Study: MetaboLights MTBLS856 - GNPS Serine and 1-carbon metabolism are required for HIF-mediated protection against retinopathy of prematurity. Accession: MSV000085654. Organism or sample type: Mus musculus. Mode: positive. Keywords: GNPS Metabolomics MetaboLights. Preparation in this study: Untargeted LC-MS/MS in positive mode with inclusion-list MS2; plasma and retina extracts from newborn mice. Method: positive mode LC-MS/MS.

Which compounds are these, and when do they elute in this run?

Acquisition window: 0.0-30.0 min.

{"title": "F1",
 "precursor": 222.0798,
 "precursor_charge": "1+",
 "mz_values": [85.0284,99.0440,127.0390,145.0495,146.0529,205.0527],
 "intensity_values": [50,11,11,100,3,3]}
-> Ion C8H16NO4S+; neutral C8H15NO4S, RDBE 2; structure open. Retention 7.6 min.
Fragment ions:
145.0495: C6H9O4+ (C2H7NS lost)
127.0390: C6H7O3+ (C2H9NOS lost)
99.0440: C5H7O2+ (C3H9NO2S lost)
85.0284: C4H5O2+ (C4H11NO2S lost)

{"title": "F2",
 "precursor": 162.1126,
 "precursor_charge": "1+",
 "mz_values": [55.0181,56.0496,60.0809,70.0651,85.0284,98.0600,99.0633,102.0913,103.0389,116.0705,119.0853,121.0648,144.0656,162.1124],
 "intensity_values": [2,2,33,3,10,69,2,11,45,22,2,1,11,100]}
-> The ion is C7H16NO3+. Estimated probability 1.00. Retention 8.4 min.
Fragment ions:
162.1124: C7H16NO3+ precursor
116.0705: C5H10NO2+ (C2H6O lost)
103.0389: C4H7O3+ (C3H9N lost)
102.0913: C5H12NO+ (C2H4O2 lost)
98.0600: C5H8NO+ (C2H8O2 lost)
85.0284: C4H5O2+ (C3H11NO lost)
60.0809: C3H10N+ (C4H6O3 lost)

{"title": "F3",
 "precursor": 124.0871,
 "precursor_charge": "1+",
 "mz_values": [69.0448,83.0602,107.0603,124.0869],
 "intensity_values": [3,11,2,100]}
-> The ion is C6H10N3+. Estimated probability 1.00. Retention 9.0 min.
Fragment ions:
124.0869: C6H10N3+ precursor
107.0603: C6H7N2+ (NH3 lost)
83.0602: C4H7N2+ (C2H3N lost)
69.0448: C3H5N2+ (C3H5N lost)

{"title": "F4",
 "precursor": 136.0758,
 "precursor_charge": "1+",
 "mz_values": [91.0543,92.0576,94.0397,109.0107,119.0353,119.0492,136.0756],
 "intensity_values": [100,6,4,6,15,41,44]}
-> The ion is C8H10NO+. Possibly formed in the source. Estimated probability 1.00. Retention 7.8 min.
Fragment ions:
136.0756: C8H10NO+ precursor
119.0492: C8H7O+ (NH3 lost)
91.0543: C7H7+ (CH3NO lost)

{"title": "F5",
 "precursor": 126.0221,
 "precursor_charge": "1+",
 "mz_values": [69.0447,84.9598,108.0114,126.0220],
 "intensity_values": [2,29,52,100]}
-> C2H8NO3S+; most likely C2H7NO3S as [M+H]+. No structure assigned. Estimated probability 0.97. Retention 8.6 min.
Structure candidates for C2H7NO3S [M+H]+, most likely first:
Taurine, NCCS(=O)(=O)O, p=13%
none of these, p=87%
Fragment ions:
126.0220: C2H8NO3S+ precursor
108.0114: C2H6NO2S+ (H2O lost)

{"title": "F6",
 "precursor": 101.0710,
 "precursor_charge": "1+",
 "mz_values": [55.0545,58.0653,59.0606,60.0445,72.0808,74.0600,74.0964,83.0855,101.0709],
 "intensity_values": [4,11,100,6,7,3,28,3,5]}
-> C4H9N2O+; most likely C4H8N2O as [M+H]+. No structure assigned. Likely class: Carboxylic acids and derivatives. Estimated probability 0.91. Retention 7.8 min.
Structure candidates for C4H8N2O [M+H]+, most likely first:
CC(=O)N(C)C=N (in silico), p=20%
none of these, p=80%
Fragment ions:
101.0709: C4H9N2O+ precursor
60.0445: C2H6NO+ (C2H3N lost)
59.0606: C2H7N2+ (C2H2O lost)
58.0653: C3H8N+ (HNCO lost)

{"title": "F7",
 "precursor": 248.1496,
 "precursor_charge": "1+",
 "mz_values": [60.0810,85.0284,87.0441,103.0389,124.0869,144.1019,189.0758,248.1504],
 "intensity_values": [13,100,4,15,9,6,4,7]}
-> CAR 4:0;O, C11H21NO5, [M+H]+ (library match). Belongs to acylcarnitine. Retention 7.4 min.
Fragment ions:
248.1504: C11H22NO5+ precursor
189.0758: C8H13O5+ (C3H9N lost)
144.1019: C7H14NO2+ (C4H8O3 lost)
103.0389: C4H7O3+ (C7H15NO2 lost)
85.0284: C4H5O2+ (C7H17NO3 lost)
60.0810: C3H10N+ (C8H12O5 lost)

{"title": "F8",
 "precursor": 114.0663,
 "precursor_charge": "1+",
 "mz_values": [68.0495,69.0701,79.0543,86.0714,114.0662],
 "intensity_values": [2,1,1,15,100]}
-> C4H8N3O+; most likely C4H7N3O as [M+H]+. No structure assigned. Estimated probability 0.98. Retention 8.7 min.
Structure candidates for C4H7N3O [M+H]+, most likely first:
Creatinine, CN1CC(=O)NC1=N, p=14%
none of these, p=86%
Fragment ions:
114.0662: C4H8N3O+ precursor
86.0714: C3H8N3+ (CO lost)

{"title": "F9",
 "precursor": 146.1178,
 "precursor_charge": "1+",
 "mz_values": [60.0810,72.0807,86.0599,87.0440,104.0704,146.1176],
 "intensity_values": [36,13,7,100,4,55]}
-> The ion is C7H16NO2+. Estimated probability 1.00. Retention 8.0 min.
Fragment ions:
146.1176: C7H16NO2+ precursor
104.0704: C4H10NO2+ (C3H6 lost)
87.0440: C4H7O2+ (C3H9N lost)
86.0599: C4H8NO+ (C3H8O lost)
72.0807: C4H10N+ (C3H6O2 lost)
60.0810: C3H10N+ (C4H6O2 lost)

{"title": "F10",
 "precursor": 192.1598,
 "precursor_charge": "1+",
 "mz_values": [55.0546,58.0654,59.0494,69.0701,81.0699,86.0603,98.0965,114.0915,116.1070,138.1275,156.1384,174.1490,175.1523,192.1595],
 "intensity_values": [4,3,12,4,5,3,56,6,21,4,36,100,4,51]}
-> Neutral formula C9H21NO3 ([M+H]+); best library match Triisopropanolamine, SMILES CC(O)CN(CC(C)O)CC(C)O. Isomers are not excluded. Retention 7.7 min.
Fragment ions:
192.1595: C9H22NO3+ precursor
174.1490: C9H20NO2+ (H2O lost)
156.1384: C9H18NO+ (2 H2O lost)
138.1275: C9H16N+ (3 H2O lost)
116.1070: C6H14NO+ (C3H8O2 lost)
114.0915: C6H12NO+ (C3H10O2 lost)
98.0965: C6H12N+ (C3H10O3 lost)
81.0699: C6H9+ (C3H13NO3 lost)
59.0494: C3H7O+ (C6H15NO2 lost)
